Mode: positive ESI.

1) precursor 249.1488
107.0857;29 [C8H11+],125.0599;24 [C7H9O2+],137.0599;100 [C8H9O2+],185.1327;24 [C14H17+ loss of CH2O2 + H2O],189.0906;25 [C12H13O2+ loss of C3H8O],189.1275;47 [C13H17O+ loss of C2H4O2],203.1432;36 [C14H19O+ loss of CH2O2],231.1026;27,231.1379;67 [C15H19O2+ loss of H2O],249.1487;97 [precursor]
Best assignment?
Composition C15H21O3+; not identified further. Eluted at 7.3 min.

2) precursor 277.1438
95.0493;11 [C6H7O+],139.0391;62 [C7H7O3+],151.1119;8 [C10H15O+],175.0755;45 [C11H11O2+],189.1275;18 [C13H17O+ loss of C3H4O3],217.1222;7 [C14H17O2+ loss of C2H4O2],231.1381;22 [C15H19O2+ loss of CH2O2],245.0954;7,259.1331;8 [C16H19O3+ loss of H2O],277.1437;100 [precursor]
Best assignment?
Composition C16H21O4+; not identified further. Eluted at 7.3 min.

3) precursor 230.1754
93.0700;6 [C7H9+],97.0649;6 [C6H9O+],107.0856;7 [C8H11+],135.1169;35 [C10H15+ loss of C2H9NO3],152.1436;19 [C10H18N+ loss of C2H6O3],153.1276;22 [C10H17O+ loss of C2H7NO2],163.1119;8 [C11H15O+ loss of CH9NO2],170.1541;7 [C10H20NO+ loss of C2H4O2],180.1385;14 [C11H18NO+ loss of CH6O2],198.1490;100 [C11H20NO2+ loss of CH4O]
Identity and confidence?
Ion C12H24NO3+, likely [M+H]+ of C12H23NO3; structure open. Class: Fatty Acyls. Eluted at 7.3 min.

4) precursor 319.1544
95.0493;46 [C6H7O+],107.0857;21 [C8H11+],109.0650;34 [C7H9O+],137.0598;30 [C8H9O2+],155.0705;100 [C8H11O3+],165.0911;24 [C10H13O2+],273.1489;28 [C17H21O3+ loss of CH2O2],301.1439;41 [C18H21O4+ loss of H2O],301.1800;27,319.1544;92 [precursor]
Annotation?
Composition C18H23O5+; not identified further. Possibly formed in the source. Eluted at 7.3 min.

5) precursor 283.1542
109.1013;5 [C8H13+],151.1120;17 [C10H15O+],179.1069;57 [C11H15O2+],205.1226;9 [C13H17O2+ loss of C2H6O3],215.1073;6 [C14H15O2+ loss of CH8O3],223.1332;100 [C13H19O3+ loss of C2H4O2],233.1178;5 [C14H17O3+ loss of CH6O2],251.1279;5 [C14H19O4+ loss of CH4O],265.1439;6 [C15H21O4+ loss of H2O],283.1546;13 [precursor]
Identity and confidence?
Composition C15H23O5+; not identified further. Eluted at 7.4 min.

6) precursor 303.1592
109.0650;32 [C7H9O+],137.0962;38 [C9H13O+],165.0550;29 [C9H9O3+],180.1022;25,219.1019;34 [C13H15O3+ loss of C5H8O],243.1376;32 [C16H19O2+ loss of C2H4O2],254.1472;25,257.1538;27 [C17H21O2+ loss of CH2O2],285.1490;68 [C18H21O3+ loss of H2O],303.1599;100 [precursor]
Best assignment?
Composition C18H23O4+; not identified further. Eluted at 7.4 min.

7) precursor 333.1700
95.0856;30 [C7H11+],109.1013;30 [C8H13+],145.1014;32,149.0964;30 [C10H13O+],255.1385;31 [C17H19O2+ loss of C2H6O3],269.1540;36 [C18H21O2+ loss of CH2O2 + H2O],273.1490;35 [C17H21O3+ loss of C2H4O2],287.1646;36 [C18H23O3+ loss of CH2O2],315.1594;64 [C19H23O4+ loss of H2O],333.1700;100 [precursor]
Identity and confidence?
Composition C19H25O5+; not identified further. Eluted at 7.4 min.

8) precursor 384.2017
271.1331;48 [C17H19O3+],289.1437;62 [C17H21O4+ loss of C2H9NO3],303.1594;54 [C18H23O4+ loss of CH7NO3],317.1388;51 [C18H21O5+ loss of CH9NO2],321.1699;71 [C18H25O5+ loss of CH5NO2],331.1909;50,335.1491;84 [C18H23O6+ loss of CH7NO],349.1645;100 [C19H25O6+ loss of H2O + NH3],349.2018;58,367.1750;82 [C19H27O7+ loss of NH3]
Identity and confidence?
Ion C19H30NO7+, likely [M+NH4]+ of C19H26O7; structure open. Eluted at 7.4 min.

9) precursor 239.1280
105.0336;100 [C7H5O+],161.0963;5 [C11H13O+ loss of C2H6O3],163.0756;94 [C10H11O2+ loss of C3H8O2],179.1069;10 [C11H15O2+ loss of C2H4O2],239.1270;4 [precursor]
Identity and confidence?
Ion C13H19O4+, likely [M+H]+ of C13H18O4; structure open. Class: Benzene and substituted derivatives. Eluted at 7.4 min.

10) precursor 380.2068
257.1540;18 [C17H21O2+],285.1489;25 [C18H21O3+ loss of C2H9NO3],299.1644;42 [C19H23O3+ loss of CH7NO3],303.1595;18 [C18H23O4+ loss of C2H7NO2],317.1752;44 [C19H25O4+ loss of CH5NO2],327.1593;34 [C20H23O4+ loss of 2 H2O + NH3],331.1544;26 [C19H23O5+ loss of CH7NO],345.1700;96 [C20H25O5+ loss of H2O + NH3],363.1811;100 [C20H27O6+ loss of NH3],380.2104;20 [precursor]
Identity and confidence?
Ion C20H30NO6+, likely [M+NH4]+ of C20H26O6; structure open. Eluted at 7.5 min.

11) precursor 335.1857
107.0858;33 [C8H11+],109.1015;37 [C8H13+],257.1541;41 [C17H21O2+ loss of C2H6O3],271.1695;36 [C18H23O2+ loss of CH2O2 + H2O],289.1801;33 [C18H25O3+ loss of CH2O2],299.1645;39 [C19H23O3+ loss of 2 H2O],303.1611;36,317.1386;37,317.1754;91 [C19H25O4+ loss of H2O],335.1852;100 [precursor]
Which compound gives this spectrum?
Composition C19H27O5+; not identified further. Eluted at 7.5 min.

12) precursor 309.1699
213.1280;51 [C15H17O+ loss of C2H8O4],217.1225;55 [C14H17O2+ loss of C3H8O3],231.1381;93 [C15H19O2+ loss of C2H6O3],245.1542;58 [C16H21O2+ loss of CH2O2 + H2O],259.1332;78 [C16H19O3+ loss of CH6O2],273.1488;57 [C17H21O3+ loss of 2 H2O],273.2327;79,277.1439;55 [C16H21O4+ loss of CH4O],291.1593;100 [C17H23O4+ loss of H2O],309.1699;71 [precursor]
Annotation?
Composition C17H25O5+; not identified further. Eluted at 7.5 min.

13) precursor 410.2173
297.1490;37 [C19H21O3+],315.1595;40 [C19H23O4+ loss of C2H9NO3],329.1753;41 [C20H25O4+ loss of CH7NO3],333.1704;30 [C19H25O5+ loss of C2H7NO2],343.1544;39 [C20H23O5+ loss of CH9NO2],347.1859;41 [C20H27O5+ loss of CH5NO2],357.1697;41 [C21H25O5+ loss of 2 H2O + NH3],361.1651;51 [C20H25O6+ loss of CH7NO],375.1805;100 [C21H27O6+ loss of H2O + NH3],393.1913;69 [C21H29O7+ loss of NH3]
Identity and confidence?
Ion C21H32NO7+, likely [M+NH4]+ of C21H28O7; structure open. Eluted at 7.6 min.

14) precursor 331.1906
95.0857;11 [C7H11+],135.0805;33 [C9H11O+],136.0839;22,177.0910;13 [C11H13O2+],187.1118;12 [C13H15O+],229.1224;14 [C15H17O2+],271.1692;13 [C18H23O2+ loss of C2H4O2],295.1695;13 [C20H23O2+ loss of 2 H2O],313.1801;37 [C20H25O3+ loss of H2O],331.1907;100 [precursor]
What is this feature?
Composition C20H27O4+; not identified further. Eluted at 7.6 min.

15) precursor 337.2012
97.0285;24 [C5H5O2+],151.0755;35 [C9H11O2+],189.1275;12 [C13H17O+],207.1381;16 [C13H19O2+],217.1230;11 [C14H17O2+],235.1332;89 [C14H19O3+],305.1753;10 [C18H25O4+ loss of CH4O],319.1544;11,319.1912;13 [C19H27O4+ loss of H2O],337.2017;100 [precursor]
Identity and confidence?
Composition C19H29O5+; not identified further. Eluted at 7.6 min.

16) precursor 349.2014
75.0444;31 [C3H7O2+],81.0702;93 [C6H9+],83.0858;72 [C6H11+],93.0548;33 [C3H9O3+],95.0857;100 [C7H11+],97.1014;59 [C7H13+],109.1014;71 [C8H13+],123.1169;39 [C9H15+],331.1908;38 [C20H27O4+ loss of H2O],349.2010;57 [precursor]
Best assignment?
Composition C20H29O5+; not identified further. Eluted at 7.6 min.

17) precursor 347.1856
135.0805;41 [C9H11O+],148.0757;17,149.0963;22 [C10H13O+],195.1017;42 [C11H15O3+],269.1539;18 [C18H21O2+ loss of C2H6O3],283.1426;27,283.1703;18 [C19H23O2+ loss of CH2O2 + H2O],301.1799;34 [C19H25O3+ loss of CH2O2],329.1750;48 [C20H25O4+ loss of H2O],347.1855;100 [precursor]
Identity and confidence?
Composition C20H27O5+; not identified further. Eluted at 7.7 min.

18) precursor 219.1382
119.0857;10 [C9H11+],131.0857;28 [C10H11+ loss of C4H8O2],145.1014;36,149.0600;9 [C9H9O2+ loss of C5H10],159.0806;9 [C11H11O+ loss of C3H8O],159.1169;10 [C12H15+ loss of C2H4O2],173.1327;100 [C13H17+ loss of CH2O2],191.1432;16 [C13H19O+ loss of CO],201.0912;13,219.1382;88 [precursor]
Annotation?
Composition C14H19O2+; not identified further. Eluted at 7.7 min.

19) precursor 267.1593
97.0650;19 [C6H9O+],165.0913;100 [C10H13O2+],189.1276;21 [C13H17O+ loss of C2H6O3],193.1224;23 [C12H17O2+ loss of C3H6O2],207.1382;64 [C13H19O2+ loss of C2H4O2],217.1227;30 [C14H17O2+ loss of CH6O2],222.1855;24,235.1332;67 [C14H19O3+ loss of CH4O],249.1488;24 [C15H21O3+ loss of H2O],267.1592;62 [precursor]
Annotation?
Composition C15H23O4+; not identified further. Eluted at 7.7 min.

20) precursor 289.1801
85.0650;32 [C5H9O+],107.0857;23 [C8H11+],147.0806;14 [C10H11O+],149.0964;19 [C10H13O+],151.0755;17 [C9H11O2+],161.0963;22 [C11H13O+],213.1277;14 [C15H17O+ loss of C3H8O2],231.1382;14 [C15H19O2+ loss of C3H6O],271.1696;23 [C18H23O2+ loss of H2O],289.1801;100 [precursor]
What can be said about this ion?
Composition C18H25O3+; not identified further. Eluted at 7.7 min.

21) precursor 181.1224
93.0700;4 [C7H9+ loss of C4H8O2],95.0856;5 [C7H11+ loss of C4H6O2],107.0857;10 [C8H11+ loss of C3H6O2],121.1013;7 [C9H13+ loss of C2H4O2],123.0805;2 [C8H11O+ loss of C3H6O],135.1170;20 [C10H15+ loss of CH2O2],139.0755;4 [C8H11O2+ loss of C3H6],145.1013;5,163.1119;17 [C11H15O+ loss of H2O],181.1225;100 [precursor]
What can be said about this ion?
Putatively Dihydroactinidiolide (C11H16O2, [M+H]+): CC1(C)CCCC2(C)OC(=O)C=C12. (Organoheterocyclic compounds / Benzofurans). Eluted at 7.8 min.

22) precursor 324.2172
109.0650;48 [C7H9O+],109.1014;83 [C8H13+],121.1013;35 [C9H13+],133.1013;35,151.0756;100 [C9H11O2+],185.1328;27,243.1747;24 [C17H23O+ loss of CH7NO3],289.1802;51 [C18H25O3+ loss of H2O + NH3],307.1543;30,307.1909;85 [C18H27O4+ loss of NH3]
Best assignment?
Ion C18H30NO4+, likely [M+NH4]+ of C18H26O4; structure open. Eluted at 7.8 min.

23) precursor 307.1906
95.0857;31 [C7H11+],109.0650;17 [C7H9O+],155.0705;19 [C8H11O3+],189.1276;18 [C13H17O+],195.1019;16 [C11H15O3+],231.1383;26 [C15H19O2+ loss of C3H8O2],249.1489;29 [C15H21O3+ loss of C3H6O],271.1697;16 [C18H23O2+ loss of 2 H2O],289.1802;45 [C18H25O3+ loss of H2O],307.1908;100 [precursor]
Which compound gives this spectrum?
Composition C18H27O4+; not identified further. Eluted at 7.8 min.

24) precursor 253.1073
91.0311;16,109.1013;4 [C8H13+],175.0756;5 [C11H11O2+ loss of C2H6O3],177.0913;5 [C11H13O2+ loss of C2H4O3],193.0862;21 [C11H13O3+ loss of C2H4O2],211.0968;100 [C11H15O4+ loss of C2H2O],221.0815;5 [C12H13O4+ loss of CH4O],221.1172;7,253.1072;37 [precursor]
What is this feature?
Composition C13H17O5+; not identified further. Eluted at 7.8 min.

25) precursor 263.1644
99.0442;10,119.0857;9 [C9H11+],147.0806;11 [C10H11O+],161.0963;11 [C11H13O+],189.0912;9 [C12H13O2+ loss of C4H10O],203.1066;8 [C13H15O2+ loss of C3H8O],203.1433;10 [C14H19O+ loss of C2H4O2],207.1018;9,245.1539;13 [C16H21O2+ loss of H2O],263.1646;100 [precursor]
What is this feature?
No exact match. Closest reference: Damsin, C=C1C(=O)OC2C1CCC(C)C1CCC(=O)C12C ([M+H]+ 249.1485), shifted by +14.0157 (+CH2). 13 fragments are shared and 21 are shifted. Likely C16H22O3, observed as [M+H]+. The scaffold is a hypothesis. Eluted at 7.8 min.

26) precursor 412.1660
91.0543;4 [C7H7+ benzyl/tropylium],107.0493;35 [C7H7O+ hydroxybenzyl],200.0820;13 [C11H10N3O+],261.1025;6 [C17H13N2O+ from *c1ncc(-c2ccc(O)cc2)nc1Cc1ccccc1],278.1292;69 [C17H16N3O+],288.1133;9 [C18H14N3O+],412.1660;100 [precursor]
What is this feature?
Neutral formula C25H21N3O3 ([M+H]+); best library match Coelenteramide, SMILES c1cc(O)ccc1-c1cnc(N=C(O)Cc2ccc(O)cc2)c(Cc2ccccc2)n1. Stereochemistry is not determined. Class: Benzenoids > Benzene and substituted derivatives. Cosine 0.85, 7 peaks. Eluted at 7.8 min.

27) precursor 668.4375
88.0395;12 [C3H6NO2+],93.0699;10 [C7H9+],95.0491;6 [C6H7O+],95.0857;9 [C7H11+],107.0856;7 [C8H11+],119.0857;9 [C9H11+],121.1012;8 [C9H13+],136.1122;100 [C9H14N+],196.1334;98 [C11H18NO2+],668.4382;31 [precursor]
Best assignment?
Composition C36H62NO10+; not identified further. Eluted at 7.8 min.

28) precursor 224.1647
150.0915;3 [C9H12NO+ loss of C4H10O],152.1072;4 [C9H14NO+ loss of C4H8O],163.0994;3,164.1072;23 [C10H14NO+ loss of C3H8O],178.1227;4 [C11H16NO+ loss of C2H6O],206.1541;69 [C13H20NO+ loss of H2O],224.1647;100 [precursor]
Annotation?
Ion C13H22NO2+, likely [M+H]+ of C13H21NO2; structure open. Eluted at 7.8 min.

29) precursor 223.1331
83.0857;24 [C6H11+],107.0857;89 [C8H11+],125.0963;100 [C8H13O+ loss of C5H6O2],145.1013;24,149.0236;83,163.1120;40 [C11H15O+ loss of C2H4O2],181.1225;54 [C11H17O2+ loss of C2H2O],191.1069;40 [C12H15O2+ loss of CH4O],205.1225;40 [C13H17O2+ loss of H2O],223.1329;100 [precursor]
Best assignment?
Composition C13H19O3+; not identified further. Eluted at 7.9 min.

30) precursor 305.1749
149.0599;24 [C9H9O2+],151.0755;26 [C9H11O2+],163.0756;55 [C10H11O2+],175.0756;46 [C11H11O2+],205.1226;61 [C13H17O2+],221.1175;28 [C13H17O3+ loss of C5H8O],231.1382;46 [C15H19O2+ loss of C3H6O2],247.1331;48 [C15H19O3+ loss of C3H6O],287.1643;41 [C18H23O3+ loss of H2O],305.1752;100 [precursor]
Which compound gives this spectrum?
Composition C18H25O4+; not identified further. Eluted at 7.9 min.

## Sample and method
Source given for the study: Ocean Environmental Samples
Mass spectrometer: Q Exactive
Run details: setting: ocean, CCE P2107 cruise; method: Q Exactive
Dataset: 220420 CCEP2107JA EnvMetabOrbi
Repository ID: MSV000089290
